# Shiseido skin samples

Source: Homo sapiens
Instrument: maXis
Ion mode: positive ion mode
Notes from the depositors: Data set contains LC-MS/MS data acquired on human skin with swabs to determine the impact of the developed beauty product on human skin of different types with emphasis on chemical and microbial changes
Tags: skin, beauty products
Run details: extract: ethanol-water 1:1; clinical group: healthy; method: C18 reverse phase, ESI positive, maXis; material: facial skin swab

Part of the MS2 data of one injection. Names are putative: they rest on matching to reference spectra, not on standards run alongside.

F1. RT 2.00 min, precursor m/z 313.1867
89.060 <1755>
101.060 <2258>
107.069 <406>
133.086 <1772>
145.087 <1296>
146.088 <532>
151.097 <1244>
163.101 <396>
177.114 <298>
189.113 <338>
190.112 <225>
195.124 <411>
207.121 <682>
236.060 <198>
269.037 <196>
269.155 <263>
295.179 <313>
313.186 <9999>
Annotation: C13H29O8+; most likely C13H28O8 as [M+H]+. No structure assigned. Likely class: Glycerolipids.
Peaks:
- 89.060 C4H9O2+
- 101.060 C5H9O2+
- 107.069 C4H11O3+
- 133.086 C6H13O3+
- 145.087 C7H13O3+
- 151.097 C6H15O4+
- 177.114 C8H17O4+
- 195.124 C8H19O5+
- 207.121 C9H19O5+
- 295.179 C13H27O7+
- 313.186 precursor
Chance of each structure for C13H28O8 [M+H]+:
- OCCOCCOCCOCC(O)COCCOCCO (in silico): 0.10
- pentaerythritol ethoxylate (3/4 EO/OH), OCCOCC(COCCO)(COCCO)COCCO: 0.06
- OCCOCCOCCOCCOCC(O)COCCO (in silico): 0.03
- other: 0.81

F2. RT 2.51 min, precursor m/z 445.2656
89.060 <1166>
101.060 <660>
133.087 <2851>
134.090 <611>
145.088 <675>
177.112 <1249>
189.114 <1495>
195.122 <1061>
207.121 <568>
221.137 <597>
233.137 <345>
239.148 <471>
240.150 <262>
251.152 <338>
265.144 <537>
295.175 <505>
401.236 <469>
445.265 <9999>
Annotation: C19H41O11+; most likely C19H40O11 as [M+H]+. No structure assigned. Likely class: Glycerolipids.
Peaks:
- 89.060 C4H9O2+
- 101.060 C5H9O2+
- 133.087 C6H13O3+
- 145.088 C7H13O3+
- 177.112 C8H17O4+
- 189.114 C9H17O4+
- 195.122 C8H19O5+
- 207.121 C9H19O5+
- 221.137 C10H21O5+
- 233.137 C11H21O5+
- 239.148 C10H23O6+
- 295.175 C13H27O7+
- 401.236 C17H37O10+
- 445.265 precursor

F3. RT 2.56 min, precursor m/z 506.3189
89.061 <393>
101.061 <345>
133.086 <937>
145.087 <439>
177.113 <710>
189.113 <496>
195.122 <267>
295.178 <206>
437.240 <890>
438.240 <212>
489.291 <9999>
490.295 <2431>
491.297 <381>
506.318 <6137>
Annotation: C21H48NO12+; most likely C21H44O12 as [M+NH4]+. No structure assigned. Likely class: Glycerolipids.
Peaks:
- 133.086 C6H13O3+
- 145.087 C7H13O3+
- 177.113 C8H17O4+
- 189.113 C9H17O4+
- 489.291 C21H45O12+
- 506.318 precursor
Chance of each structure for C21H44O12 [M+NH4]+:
- OCCOCCOCCOCCOCCOCC(O)COCCOCCOCCOCCO (in silico): 0.06
- OCCOCCOCCOCCOCCOCCOCC(O)COCCOCCOCCO (in silico): 0.05
- other: 0.89

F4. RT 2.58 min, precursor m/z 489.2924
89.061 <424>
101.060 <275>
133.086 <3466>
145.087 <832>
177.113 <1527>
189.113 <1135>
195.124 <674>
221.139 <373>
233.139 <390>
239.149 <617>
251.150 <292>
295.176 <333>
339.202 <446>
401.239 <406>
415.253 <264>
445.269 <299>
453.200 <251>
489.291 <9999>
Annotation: Composition C21H45O12+; not identified further.
Peaks:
- 89.061 C4H9O2+
- 101.060 C5H9O2+
- 133.086 C6H13O3+
- 145.087 C7H13O3+
- 177.113 C8H17O4+
- 189.113 C9H17O4+
- 195.124 C8H19O5+
- 221.139 C10H21O5+
- 233.139 C11H21O5+
- 239.149 C10H23O6+
- 251.150 C11H23O6+
- 295.176 C13H27O7+
- 339.202 C15H31O8+
- 401.239 C17H37O10+
- 415.253 C18H39O10+
- 445.269 C19H41O11+
- 489.291 precursor

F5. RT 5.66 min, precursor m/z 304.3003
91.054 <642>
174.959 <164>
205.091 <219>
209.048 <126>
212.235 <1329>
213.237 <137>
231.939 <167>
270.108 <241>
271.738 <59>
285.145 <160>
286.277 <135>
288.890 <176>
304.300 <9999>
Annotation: Composition C21H38N+; not identified further. Likely class: Benzene and substituted derivatives.
Peaks:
- 91.054 C7H7+
- 212.235 C14H30N+
- 304.300 precursor

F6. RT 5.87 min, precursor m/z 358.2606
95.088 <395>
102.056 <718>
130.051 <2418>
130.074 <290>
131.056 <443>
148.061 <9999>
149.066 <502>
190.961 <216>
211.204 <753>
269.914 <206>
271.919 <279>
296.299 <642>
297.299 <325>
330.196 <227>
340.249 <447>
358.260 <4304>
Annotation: [M+H]+ of C19H35NO5; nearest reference C(C)CCCCCCCCCCCC(=O)NC(CCC(=O)O)C(=O)O, or a close isomer. The spectrum does not place double bonds or branches.
Peaks:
- 102.056 C4H8NO2+
- 130.051 C5H8NO3+
- 148.061 C5H10NO4+
- 211.204 C14H27O+
- 340.249 C19H34NO4+
- 358.260 precursor

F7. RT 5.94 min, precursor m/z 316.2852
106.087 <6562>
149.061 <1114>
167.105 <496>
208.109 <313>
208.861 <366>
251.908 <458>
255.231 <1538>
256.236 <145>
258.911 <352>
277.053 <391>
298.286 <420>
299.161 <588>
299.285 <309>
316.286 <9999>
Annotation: C18H38NO3+; most likely C18H37NO3 as [M+H]+. No structure assigned. Likely class: Fatty Acyls.
Peaks:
- 106.087 C4H12NO2+
- 167.105 C10H15O2+
- 255.231 C16H31O2+
- 316.286 precursor
Chance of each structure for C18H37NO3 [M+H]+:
- N,N-bis(2-hydroxyethyl)tetradecanamide, CCCCCCCCCCCCCC(=O)N(CCO)CCO: 0.40
- other: 0.60

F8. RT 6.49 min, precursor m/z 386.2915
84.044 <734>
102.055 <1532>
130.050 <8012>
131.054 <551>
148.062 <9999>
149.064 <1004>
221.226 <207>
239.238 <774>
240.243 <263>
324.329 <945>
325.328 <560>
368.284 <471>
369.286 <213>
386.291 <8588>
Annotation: [M+H]+ of C21H39NO5; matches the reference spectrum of CCCCCCCCCCCCCCCC(=O)NC(CCC(=O)O)C(=O)O. The spectrum does not place double bonds or branches.
Peaks:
- 84.044 C4H6NO+
- 102.055 C4H8NO2+
- 130.050 C5H8NO3+
- 148.062 C5H10NO4+
- 239.238 C16H31O+
- 386.291 precursor

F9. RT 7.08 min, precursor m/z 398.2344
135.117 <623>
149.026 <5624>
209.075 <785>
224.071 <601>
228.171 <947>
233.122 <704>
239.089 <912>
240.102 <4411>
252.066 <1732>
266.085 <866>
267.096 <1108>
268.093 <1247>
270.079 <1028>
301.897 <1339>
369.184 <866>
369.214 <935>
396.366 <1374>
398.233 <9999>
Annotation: Diethylamino hydroxybenzoyl hexyl benzoate, CCCCCCOC(=O)c1ccccc1C(=O)c1ccc(N(CC)CC)cc1O or a close isomer (C24H31NO4, [M+H]+). Likely class: Benzene and substituted derivatives.
Peaks:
- 135.117 C10H15+
- 224.071 C14H10NO2+
- 240.102 C15H14NO2+
- 270.079 C15H12NO4+
- 398.233 precursor
Chance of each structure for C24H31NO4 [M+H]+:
- Diethylamino hydroxybenzoyl hexyl benzoate, CCCCCCOC(=O)c1ccccc1C(=O)c1ccc(N(CC)CC)cc1O: 0.39
- 2-[4-[ethyl(octyl)amino]-2-hydroxybenzoyl]benzoic acid, CCCCCCCCN(CC)c1ccc(C(=O)c2ccccc2C(=O)O)c(O)c1: 0.07
- other: 0.54
